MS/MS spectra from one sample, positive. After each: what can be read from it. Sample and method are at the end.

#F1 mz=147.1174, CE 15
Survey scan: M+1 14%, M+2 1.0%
- strong: 105.0666, 105.0714 [C8H9+], 119.0433, 121.1000 [C9H13+], 147.1212
- very strong: 103.0545 [C8H7+]
Assignment: Composition C11H15+; not identified further. It comes off at 273 s.

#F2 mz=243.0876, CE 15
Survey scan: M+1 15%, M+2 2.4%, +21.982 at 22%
- weak: 104.0520, 117.0573, 119.0689, 128.0516, 146.0780, 156.0566 [C9H6N3+], 157.0634
- medium: 103.0552 [C8H7+], 116.0503 [C8H6N+], 118.0657 [C8H8N+], 130.0645 [C9H8N+], 143.0613 [C9H7N2+], 171.0774, 173.0888, 199.0666, 199.0727, 200.0824 [C11H10N3O+]
- strong: 145.0761 [C9H9N2+], 170.0719 [C10H8N3+]
- very strong: 172.0874 [C10H10N3+], 198.0659 [C11H8N3O+], 243.0877 [C12H11N4O2+ (precursor)]
Assignment: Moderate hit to lumichrome, Cc1cc2nc3nc(O)nc(O)c3nc2cc1C; C12H10N4O2 as [M+H]+. The formula is firmer than the structure. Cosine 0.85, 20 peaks. It comes off at 236 s.

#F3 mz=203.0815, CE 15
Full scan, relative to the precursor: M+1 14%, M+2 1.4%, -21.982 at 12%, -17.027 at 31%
- weak: 158.0812
- medium: 103.0550 [C8H7+], 131.0698, 140.0499 [C10H6N+], 203.0813 [C11H11N2O2+ (precursor)]
- strong: 157.0770 [C10H9N2+]
- very strong: 130.0659 [C9H8N+]
Assignment: Likely formula C11H10N2O2 ([M+H]+, ion C11H11N2O2+). It comes off at 88 s.
Ranked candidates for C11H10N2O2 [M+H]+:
  Imino-tryptophan, N=C(Cc1c[nH]c2ccccc12)C(=O)O, p=10%
  2-(1H-1,4-benzodiazepin-3-yl)acetic acid, O=C(O)CC1=CNc2ccccc2C=N1, p=3%
  not listed, p=87%

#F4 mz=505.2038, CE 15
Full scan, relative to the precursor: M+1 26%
- weak: 331.1813
- medium: 330.1766
- very strong: 329.1728 [C18H26NaO4+], 505.2046 [C24H34NaO10+ (precursor)]
Assignment: Likely formula C24H34O10 ([M+Na]+, ion C24H34NaO10+). It comes off at 405 s.

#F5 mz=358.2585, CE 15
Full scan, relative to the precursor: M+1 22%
- medium: 105.0695 [C8H9+], 107.0854 [C8H11+], 109.0663 [C7H9O+], 110.0972 [C7H12N+], 117.0686 [C9H9+], 119.0851 [C9H11+], 122.9746, 123.0283 [C3H7O5+], 133.0995, 135.1169 [C10H15+], 139.0722, 151.1461, 162.1359, 162.9682, 163.1503, 168.0464, 171.0796 [C12H11O+], 179.1397, 185.0831, 187.0677, 193.1060 [C8H17O5+], 197.1558, 220.1113, 223.1161, 227.1776 [C17H23+], 258.0868, 269.0748, 279.1344, 281.1751 [C16H25O4+], 298.1193, 314.2438, 317.7257, 340.2507 [C19H34NO4+]
- strong: 161.1332 [C12H17+]
- very strong: 144.1027 [C7H14NO2+], 358.2578 [C19H36NO5+ (precursor)]
Assignment: Ion formula probably C19H36NO5+. It comes off at 376 s.

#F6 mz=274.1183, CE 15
- weak: 118.0655, 167.0726, 217.1050, 228.1116
- medium: 111.0755, 156.0777 [C6H10N3O2+], 185.1060 [C12H13N2+], 231.1142 [C13H15N2O2+]
- strong: 168.0803 [C12H10N+]
- very strong: 110.0718 [C5H8N3+]
Assignment: Likely formula C14H15N3O3 ([M+H]+, ion C14H16N3O3+). Likely class: Carboxylic acids and derivatives. It comes off at 117 s.
Ranked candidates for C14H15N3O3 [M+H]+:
  O=C(Cc1ccccc1)NC(Cc1cnc[nH]1)C(=O)O, p=15%
  not listed, p=85%

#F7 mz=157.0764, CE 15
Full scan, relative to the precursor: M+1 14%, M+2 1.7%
- weak: 112.0780, 114.0453
- medium: 103.0545 [C8H7+], 104.0504 [C7H6N+], 115.9758, 117.0582, 131.0701, 139.0055, 140.0513, 141.0536, 141.0588, 142.0658, 142.0698, 157.0786
- strong: 130.0662 [C9H8N+]
- very strong: 115.0539 [C9H7+]
Assignment: Composition C10H9N2+; not identified further. May be an in-source fragment. It comes off at 93 s.

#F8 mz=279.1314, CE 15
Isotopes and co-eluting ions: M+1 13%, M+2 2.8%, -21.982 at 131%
- weak: 147.0766 [C5H11N2O3+], 152.0337, 192.1029 [C11H14NO2+], 193.0907, 195.0209, 205.0839, 262.1241
- medium: 123.0553 [C6H7N2O+], 124.0386 [C6H6NO2+], 137.0602 [C8H9O2+], 143.8395, 152.0293, 169.0600, 201.0468, 234.1084 [C11H17NNaO3+], 262.1018, 262.1071 [C12H17NNaO4+]
- strong: 130.0495 [C5H8NO3+], 151.0480 [C5H8N2NaO2+]
- very strong: 109.0655 [C7H9O+], 279.1321 [C12H20N2NaO4+ (precursor)]
Assignment: Likely formula C12H20N2O4 ([M+Na]+, ion C12H20N2NaO4+). It comes off at 176 s.

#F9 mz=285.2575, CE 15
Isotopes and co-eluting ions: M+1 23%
- medium: 106.0748, 124.1186, 126.9802, 148.1357, 169.0997, 171.0454, 244.7526, 272.8306, 276.0703
- strong: 118.0800, 120.9849, 123.1184, 131.0857 [C10H11+], 134.1032, 135.1175 [C10H15+], 145.1003 [C11H13+], 147.1185, 161.1328 [C12H17+], 162.1386, 173.1325 [C13H17+], 201.1627 [C15H21+], 215.1819, 229.1072, 229.1953 [C17H25+], 230.1970, 277.1906
- very strong: 105.0704 [C8H9+], 107.0863 [C8H11+], 119.0862 [C9H11+], 121.1017 [C9H13+], 133.1014 [C10H13+], 149.1331 [C11H17+], 175.1475 [C13H19+], 189.1637 [C14H21+], 203.1793 [C15H23+], 285.2571 [C21H33+ (precursor)]
Assignment: Composition C21H33+; not identified further. It comes off at 432 s.
Ranked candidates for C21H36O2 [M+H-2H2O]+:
  pregnanediol, CC(O)C1CCC2C3CCC4CC(O)CCC4(C)C3CCC12C, p=44%
  not listed, p=56%

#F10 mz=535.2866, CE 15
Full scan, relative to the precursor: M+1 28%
- weak: 361.2603
- medium: 359.2184 [C20H32NaO4+], 361.2337 [C20H34NaO4+]
- strong: 360.2589, 535.2875 [C27H44NaO9+ (precursor)]
- very strong: 359.2555 [C21H36NaO3+]
Assignment: Likely formula C27H44O9 ([M+Na]+, ion C27H44NaO9+). Likely class: Steroids and steroid derivatives. It comes off at 415 s.
Ranked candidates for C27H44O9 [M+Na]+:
  Pregnanetriol 3a-O-b-glucuronide, CC(O)C1(O)CCC2C3CCC4CC(OC5OC(C(=O)O)C(O)C(O)C5O)CCC4(C)C3CCC21C, p=9%
  CC(O)C1CCC2C3CC(O)C4CC(OC5OC(C(=O)O)C(O)C(O)C5O)CCC4(C)C3CCC12C, p=4%
  not listed, p=87%

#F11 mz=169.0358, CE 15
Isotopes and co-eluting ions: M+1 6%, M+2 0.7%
- weak: 102.8931, 110.0362, 111.0404, 114.0312 [C3H4N3O2+], 114.0556, 117.0735, 124.0910, 124.1092, 125.0938, 127.0351, 132.0447, 143.0446, 150.0569, 151.0266
- medium: 104.0511, 108.0200 [C4H2N3O+], 109.0743, 110.0786, 110.0962, 124.0865, 126.1022, 142.0406, 153.0623, 157.0666, 157.0703
- strong: 124.0146 [C4H2N3O2+], 126.0303 [C4H4N3O2+], 156.0635
- very strong: 141.0409 [C4H5N4O2+], 152.0097, 169.0352 [C5H5N4O3+ (precursor)]
Assignment: Likely formula C5H4N4O3 ([M+H]+, ion C5H5N4O3+). It comes off at 53 s.
Ranked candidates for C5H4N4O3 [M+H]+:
  Uric acid, O=c1[nH]c(=O)c2[nH]c(O)nc2[nH]1, p=41%
  2,4-dihydro-1H-pyrazolo[4,3-d]pyrimidine-3,5,7-trione, O=c1[nH]c(=O)c2[nH][nH]c(=O)c2[nH]1, p=9%
  not listed, p=50%

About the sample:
MS platform: Waters SYNAPT G2-S
